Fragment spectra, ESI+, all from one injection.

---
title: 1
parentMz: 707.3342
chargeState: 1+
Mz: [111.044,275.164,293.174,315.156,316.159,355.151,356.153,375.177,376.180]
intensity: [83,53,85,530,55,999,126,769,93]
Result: Not annotated. tR 4.1 min.

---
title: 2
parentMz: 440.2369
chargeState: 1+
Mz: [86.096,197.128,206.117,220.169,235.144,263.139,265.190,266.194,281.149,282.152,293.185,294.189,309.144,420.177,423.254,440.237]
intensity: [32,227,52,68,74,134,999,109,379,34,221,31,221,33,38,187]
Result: No confident match or formula. tR 4.1 min.

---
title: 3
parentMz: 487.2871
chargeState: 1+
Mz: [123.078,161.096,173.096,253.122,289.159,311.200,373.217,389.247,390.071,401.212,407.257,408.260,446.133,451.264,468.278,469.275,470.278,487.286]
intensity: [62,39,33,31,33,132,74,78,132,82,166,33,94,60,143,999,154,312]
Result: Unassigned. tR 4.2 min.

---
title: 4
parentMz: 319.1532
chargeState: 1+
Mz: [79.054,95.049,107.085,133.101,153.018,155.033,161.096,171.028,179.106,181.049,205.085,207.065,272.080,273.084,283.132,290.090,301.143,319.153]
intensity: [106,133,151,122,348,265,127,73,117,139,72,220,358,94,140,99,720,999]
annotation: ["C6H7+","C6H7O+","C8H11+","C10H13+","C7H5O4+","C7H7O4+","C11H13O+","C7H7O5+","C11H15O2+","C9H9O4+","C12H13O3+","C11H11O4+",null,null,"C18H19O3+ loss of 2 H2O",null,"C18H21O4+ loss of H2O","C18H23O5+ (precursor)"]
Result: Likely formula C18H22O5 ([M+H]+, ion C18H23O5+). Estimated probability 0.91. tR 4.2 min.

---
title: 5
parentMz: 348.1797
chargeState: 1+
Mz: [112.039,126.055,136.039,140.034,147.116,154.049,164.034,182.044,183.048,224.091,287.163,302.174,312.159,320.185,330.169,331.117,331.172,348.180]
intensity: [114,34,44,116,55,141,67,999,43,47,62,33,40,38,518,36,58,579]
annotation: ["C5H6NO2+",null,"C7H6NO2+","C6H6NO3+","C11H15+","C7H8NO3+","C8H6NO3+","C8H8NO4+",null,"C11H14NO4+","C18H23O3+ loss of CH3NO2",null,"C19H22NO3+ loss of 2 H2O",null,"C19H24NO4+ loss of H2O",null,null,"C19H26NO5+ (precursor)"]
Result: Composition C19H26NO5+; not identified further. Estimated probability 1.00. tR 4.4 min.

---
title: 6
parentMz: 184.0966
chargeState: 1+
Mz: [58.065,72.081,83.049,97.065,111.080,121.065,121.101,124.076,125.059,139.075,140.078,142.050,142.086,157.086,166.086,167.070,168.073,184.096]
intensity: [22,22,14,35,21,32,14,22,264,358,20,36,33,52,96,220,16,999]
annotation: ["C3H8N+","C4H10N+","C5H7O+","C6H9O+ loss of C3H5NO2","C7H11O+ loss of C2H3NO2","C8H9O+ loss of CH5NO2",null,"C7H10NO+ loss of C2H4O2","C7H9O2+ loss of C2H5NO","C8H11O2+ loss of CH3NO",null,"C6H8NO3+ loss of C3H6","C7H12NO2+ loss of C2H2O","C8H13O3+ loss of HCN","C9H12NO2+ loss of H2O","C9H11O3+ loss of NH3",null,"C9H14NO3+ (precursor)"]
Result: Likely formula C9H13NO3 ([M+H]+, ion C9H14NO3+). Estimated probability 0.93. tR 4.3 min.
Chance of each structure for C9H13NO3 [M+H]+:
- 3-Aipta, CC(=O)C1=C(O)C(C(C)C)NC1=O, p=0.15
- other, p=0.85

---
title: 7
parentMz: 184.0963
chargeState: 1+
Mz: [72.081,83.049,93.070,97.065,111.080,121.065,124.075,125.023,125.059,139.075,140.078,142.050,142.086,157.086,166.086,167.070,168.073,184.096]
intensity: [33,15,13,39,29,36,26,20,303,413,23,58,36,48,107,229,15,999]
annotation: ["C4H10N+",null,null,"C6H9O+ loss of C3H5NO2","C7H11O+ loss of C2H3NO2","C8H9O+ loss of CH5NO2","C7H10NO+ loss of C2H4O2","C6H5O3+ loss of C3H9N","C7H9O2+ loss of C2H5NO","C8H11O2+ loss of CH3NO",null,"C6H8NO3+ loss of C3H6","C7H12NO2+ loss of C2H2O","C8H13O3+ loss of HCN","C9H12NO2+ loss of H2O","C9H11O3+ loss of NH3",null,"C9H14NO3+ (precursor)"]
Result: Likely formula C9H13NO3 ([M+H]+, ion C9H14NO3+). Estimated probability 0.93. tR 4.0 min.
Chance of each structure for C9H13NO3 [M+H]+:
- 3-Aipta, CC(=O)C1=C(O)C(C(C)C)NC1=O, p=0.15
- other, p=0.85

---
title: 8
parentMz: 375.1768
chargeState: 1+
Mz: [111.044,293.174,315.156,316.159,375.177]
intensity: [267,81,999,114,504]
annotation: ["C6H7O2+","C17H25O4+ loss of C2H3NaO2","C17H24NaO4+ loss of C2H4O2",null,"C19H28NaO6+ (precursor)"]
Result: Likely formula C19H28O6 ([M+Na]+, ion C19H28NaO6+). Estimated probability 0.99. tR 4.2 min.
Chance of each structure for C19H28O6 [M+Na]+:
- CC(=O)OCC12OC3C=C(C)C(O)CC3(C)C1(C)CCC2OC(C)=O, p=0.08
- C=CC(C)C(=O)C=C(CCC(=C)COC(C)=O)C(C)(O)COC(C)=O, p=0.03
- other, p=0.89

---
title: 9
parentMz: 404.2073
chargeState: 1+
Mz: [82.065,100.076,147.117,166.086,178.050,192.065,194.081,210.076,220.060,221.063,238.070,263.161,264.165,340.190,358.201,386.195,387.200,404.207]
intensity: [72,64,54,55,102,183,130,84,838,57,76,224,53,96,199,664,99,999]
annotation: ["C5H8N+","C5H10NO+","C11H15+","C9H12NO2+","C9H8NO3+","C10H10NO3+","C10H12NO3+","C10H12NO4+","C11H10NO4+",null,"C11H12NO5+",null,null,"C21H26NO3+ loss of CH2O2 + H2O","C21H28NO4+ loss of CH2O2","C22H28NO5+ loss of H2O",null,"C22H30NO6+ (precursor)"]
Result: Likely formula C22H29NO6 ([M+H]+, ion C22H30NO6+). Estimated probability 0.97. tR 4.2 min.

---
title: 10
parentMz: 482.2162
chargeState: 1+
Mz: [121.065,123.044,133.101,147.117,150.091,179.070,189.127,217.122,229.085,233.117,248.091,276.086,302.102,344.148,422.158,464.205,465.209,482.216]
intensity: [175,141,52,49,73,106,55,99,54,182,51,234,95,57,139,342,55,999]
annotation: ["C8H9O+","C7H7O2+","C10H13+","C11H15+","C9H12NO+","C10H11O3+","C13H17O+","C14H17O2+","C14H13O3+","C14H17O3+","C13H14NO4+","C14H14NO5+","C16H16NO5+","C19H22NO5+","C24H24NO6+ loss of C3H8O","C27H30NO6+ loss of H2O",null,"C27H32NO7+ (precursor)"]
Result: Tentative composition C27H32NO7+. Estimated probability 0.87. tR 4.3 min.

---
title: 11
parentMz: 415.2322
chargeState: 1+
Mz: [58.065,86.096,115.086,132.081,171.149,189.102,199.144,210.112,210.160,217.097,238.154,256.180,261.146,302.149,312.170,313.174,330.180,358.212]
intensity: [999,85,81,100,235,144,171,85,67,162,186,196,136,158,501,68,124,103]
annotation: ["C3H8N+","C5H12N+","C5H11N2O+","C9H10N+","C9H19N2O+","C11H13N2O+","C10H19N2O2+",null,"C11H20N3O+","C12H13N2O2+","C12H20N3O2+","C16H22N3+",null,"C16H20N3O3+","C18H22N3O2+",null,"C18H24N3O3+ loss of C4H7NO","C20H28N3O3+ loss of C2H3NO"]
Result: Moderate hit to Tentoxin, CC(C)CC1NC(=O)C(C)N(C)C(=O)CNC(=O)C(=Cc2ccccc2)N(C)C1=O; C22H30N4O4 as [M+H]+. The formula is firmer than the structure. Class: Organic acids and derivatives > Carboxylic acids and derivatives. tR 4.3 min.

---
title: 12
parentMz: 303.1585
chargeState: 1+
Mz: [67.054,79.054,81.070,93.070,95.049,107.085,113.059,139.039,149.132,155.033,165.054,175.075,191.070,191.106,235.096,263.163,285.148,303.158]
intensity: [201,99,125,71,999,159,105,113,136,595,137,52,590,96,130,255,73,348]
annotation: ["C5H7+","C6H7+","C6H9+","C7H9+","C6H7O+","C8H11+","C6H9O2+","C7H7O3+","C11H17+","C7H7O4+","C9H9O3+","C11H11O2+","C11H11O3+","C12H15O2+","C13H15O4+ loss of C5H8",null,"C18H21O3+ loss of H2O","C18H23O4+ (precursor)"]
Result: Composition C18H23O4+; not identified further. Estimated probability 1.00. tR 4.3 min.

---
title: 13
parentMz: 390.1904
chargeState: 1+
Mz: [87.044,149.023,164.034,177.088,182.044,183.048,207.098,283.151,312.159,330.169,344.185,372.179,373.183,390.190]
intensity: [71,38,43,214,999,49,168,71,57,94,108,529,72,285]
annotation: ["C4H7O2+",null,"C8H6NO3+",null,"C8H8NO4+",null,null,null,"C19H22NO3+ loss of C2H6O3","C19H24NO4+ loss of C2H4O2","C20H26NO4+ loss of CH2O2","C21H26NO5+ loss of H2O",null,"C21H28NO6+ (precursor)"]
Result: Likely formula C21H27NO6 ([M+H]+, ion C21H28NO6+). Estimated probability 0.92. tR 4.3 min.

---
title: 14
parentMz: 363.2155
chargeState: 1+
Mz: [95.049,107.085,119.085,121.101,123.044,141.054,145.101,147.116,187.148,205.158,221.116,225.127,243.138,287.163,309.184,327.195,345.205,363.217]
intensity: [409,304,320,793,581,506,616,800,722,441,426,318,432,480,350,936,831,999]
annotation: ["C6H7O+","C8H11+","C9H11+","C9H13+","C7H7O2+","C7H9O3+","C11H13+","C11H15+","C14H19+","C14H21O+","C13H17O3+",null,"C16H19O2+","C18H23O3+ loss of C3H8O2","C21H25O2+ loss of 3 H2O","C21H27O3+ loss of 2 H2O","C21H29O4+ loss of H2O","C21H31O5+ (precursor)"]
Result: Composition C21H31O5+; not identified further. Estimated probability 1.00. tR 4.2 min.

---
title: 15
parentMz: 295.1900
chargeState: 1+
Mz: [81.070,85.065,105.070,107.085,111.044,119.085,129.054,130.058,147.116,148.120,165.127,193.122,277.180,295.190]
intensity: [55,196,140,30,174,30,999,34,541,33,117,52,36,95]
annotation: ["C6H9+","C5H9O+","C8H9+",null,"C6H7O2+",null,"C6H9O3+",null,"C11H15+",null,"C11H17O+","C12H17O2+",null,"C17H27O4+ (precursor)"]
Result: Composition C17H27O4+; not identified further. Estimated probability 0.99. tR 4.4 min.

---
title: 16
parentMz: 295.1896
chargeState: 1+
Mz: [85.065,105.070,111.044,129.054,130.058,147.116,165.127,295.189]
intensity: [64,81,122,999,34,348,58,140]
annotation: ["C5H9O+","C8H9+","C6H7O2+","C6H9O3+",null,"C11H15+","C11H17O+","C17H27O4+ (precursor)"]
Result: Likely formula C17H26O4 ([M+H]+, ion C17H27O4+). Estimated probability 0.85. tR 4.1 min.

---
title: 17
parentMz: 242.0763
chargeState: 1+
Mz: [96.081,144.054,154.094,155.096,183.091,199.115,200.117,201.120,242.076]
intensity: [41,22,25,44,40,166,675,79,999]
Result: Unassigned. tR 4.0 min.

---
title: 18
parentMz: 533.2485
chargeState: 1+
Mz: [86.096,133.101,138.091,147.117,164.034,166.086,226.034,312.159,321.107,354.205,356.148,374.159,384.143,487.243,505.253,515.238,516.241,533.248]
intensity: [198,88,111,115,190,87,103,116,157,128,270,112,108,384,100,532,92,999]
annotation: ["C5H12N+","C10H13+","C8H12NO+","C11H15+","C8H6NO3+","C9H12NO2+","C9H8NO6+","C19H22NO3+","C15H17N2O6+","C22H28NO3+","C20H22NO5+","C20H24NO6+","C21H22NO6+","C26H35N2O7+ loss of CH2O2","C26H37N2O8+ loss of CO","C27H35N2O8+ loss of H2O",null,"C27H37N2O9+ (precursor)"]
Result: Likely formula C27H36N2O9 ([M+H]+, ion C27H37N2O9+). Estimated probability 0.78. tR 4.3 min.

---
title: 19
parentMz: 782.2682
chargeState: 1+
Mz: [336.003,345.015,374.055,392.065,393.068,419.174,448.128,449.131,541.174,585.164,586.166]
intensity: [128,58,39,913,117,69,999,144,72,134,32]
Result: Unassigned. tR 4.0 min.

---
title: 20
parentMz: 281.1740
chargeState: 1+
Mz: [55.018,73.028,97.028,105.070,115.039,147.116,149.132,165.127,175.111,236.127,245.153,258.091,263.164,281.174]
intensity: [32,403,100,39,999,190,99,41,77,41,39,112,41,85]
annotation: [null,"C3H5O2+","C5H5O2+",null,"C5H7O3+","C11H15+","C11H17+","C11H17O+","C12H15O+",null,null,null,"C16H23O3+ loss of H2O","C16H25O4+ (precursor)"]
Result: Composition C16H25O4+; not identified further. Estimated probability 0.99. tR 4.2 min.

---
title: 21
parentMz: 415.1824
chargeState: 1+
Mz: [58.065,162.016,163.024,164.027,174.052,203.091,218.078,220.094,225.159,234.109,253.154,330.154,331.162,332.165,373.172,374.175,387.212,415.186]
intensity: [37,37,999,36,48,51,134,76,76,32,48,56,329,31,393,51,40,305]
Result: No confident match or formula. tR 4.0 min.

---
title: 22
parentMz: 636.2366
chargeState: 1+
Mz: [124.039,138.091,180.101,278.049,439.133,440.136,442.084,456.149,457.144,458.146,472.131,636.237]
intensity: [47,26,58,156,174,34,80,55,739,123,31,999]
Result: Not annotated. tR 3.9 min.

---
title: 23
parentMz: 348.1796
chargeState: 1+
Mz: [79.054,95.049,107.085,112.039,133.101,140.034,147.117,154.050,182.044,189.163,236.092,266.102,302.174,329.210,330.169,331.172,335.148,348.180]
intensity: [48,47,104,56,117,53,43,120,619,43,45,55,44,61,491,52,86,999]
annotation: ["C6H7+","C6H7O+","C8H11+","C5H6NO2+","C10H13+","C6H6NO3+","C11H15+","C7H8NO3+","C8H8NO4+","C14H21+","C12H14NO4+","C13H16NO5+ loss of C6H10","C18H24NO3+ loss of CH2O2",null,"C19H24NO4+ loss of H2O",null,null,"C19H26NO5+ (precursor)"]
Result: Composition C19H26NO5+; not identified further. Estimated probability 1.00. tR 4.0 min.

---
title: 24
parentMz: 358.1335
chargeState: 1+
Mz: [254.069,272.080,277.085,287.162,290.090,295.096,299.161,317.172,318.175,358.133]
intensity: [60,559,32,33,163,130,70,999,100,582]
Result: Unknown. tR 4.1 min.

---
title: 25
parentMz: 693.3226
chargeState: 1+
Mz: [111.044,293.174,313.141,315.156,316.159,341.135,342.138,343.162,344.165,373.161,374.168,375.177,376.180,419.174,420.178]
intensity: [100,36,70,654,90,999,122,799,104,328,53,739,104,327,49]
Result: No annotation. tR 4.2 min.

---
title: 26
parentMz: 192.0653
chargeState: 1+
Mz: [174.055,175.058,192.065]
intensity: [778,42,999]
annotation: ["C10H8NO2+ loss of H2O",null,"C10H10NO3+ (precursor)"]
Result: Composition C10H10NO3+; not identified further. Estimated probability 1.00. tR 4.2 min.

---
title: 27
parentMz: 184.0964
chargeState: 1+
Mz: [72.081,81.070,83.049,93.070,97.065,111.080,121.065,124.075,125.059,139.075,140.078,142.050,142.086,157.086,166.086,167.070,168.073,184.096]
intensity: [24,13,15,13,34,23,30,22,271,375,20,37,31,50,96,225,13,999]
annotation: ["C4H10N+",null,null,null,"C6H9O+ loss of C3H5NO2","C7H11O+ loss of C2H3NO2","C8H9O+ loss of CH5NO2","C7H10NO+ loss of C2H4O2","C7H9O2+ loss of C2H5NO","C8H11O2+ loss of CH3NO",null,"C6H8NO3+ loss of C3H6","C7H12NO2+ loss of C2H2O","C8H13O3+ loss of HCN","C9H12NO2+ loss of H2O","C9H11O3+ loss of NH3",null,"C9H14NO3+ (precursor)"]
Result: Likely formula C9H13NO3 ([M+H]+, ion C9H14NO3+). Estimated probability 0.93. tR 4.1 min.
Chance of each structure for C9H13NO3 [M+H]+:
- 3-Aipta, CC(=O)C1=C(O)C(C(C)C)NC1=O, p=0.15
- other, p=0.85

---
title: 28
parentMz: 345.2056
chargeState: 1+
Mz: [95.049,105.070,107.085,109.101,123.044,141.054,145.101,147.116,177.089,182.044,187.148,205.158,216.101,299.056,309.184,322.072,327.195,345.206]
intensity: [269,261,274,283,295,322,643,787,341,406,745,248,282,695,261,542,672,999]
annotation: ["C6H7O+","C8H9+","C8H11+","C8H13+","C7H7O2+","C7H9O3+","C11H13+","C11H15+",null,null,"C14H19+","C14H21O+",null,null,"C21H25O2+ loss of 2 H2O",null,"C21H27O3+ loss of H2O","C21H29O4+ (precursor)"]
Result: Composition C21H29O4+; not identified further. Estimated probability 1.00. tR 4.1 min.

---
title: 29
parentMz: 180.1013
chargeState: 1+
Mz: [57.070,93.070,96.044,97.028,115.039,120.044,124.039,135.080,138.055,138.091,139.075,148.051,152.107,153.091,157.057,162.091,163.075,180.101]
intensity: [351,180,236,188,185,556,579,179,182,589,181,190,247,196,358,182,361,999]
annotation: ["C4H9+","C7H9+ loss of C3H5NO2","C5H6NO+ loss of C5H8O","C5H5O2+ loss of C5H9N",null,"C7H6NO+ loss of C3H8O","C6H6NO2+ loss of C4H8","C9H11O+ loss of CH3NO","C7H8NO2+ loss of C3H6","C8H12NO+ loss of C2H2O","C8H11O2+ loss of C2H3N","C9H8O2+•","C9H14NO+ loss of CO","C9H13O2+ loss of HCN",null,"C10H12NO+ loss of H2O","C10H11O2+ loss of NH3","C10H14NO2+ (precursor)"]
Result: Tentative composition C10H14NO2+. Estimated probability 0.87. tR 4.2 min.

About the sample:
Sample origin: Alternaria
Mass spectrometer: Q Exactive
Material: fungal culture extract
Time: 3 weeks
Method: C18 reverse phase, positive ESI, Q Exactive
Extract: ethyl acetate
Project: Chemical and Genetic Fungal Diversity
Tags: LCMS, ALTERNARIA
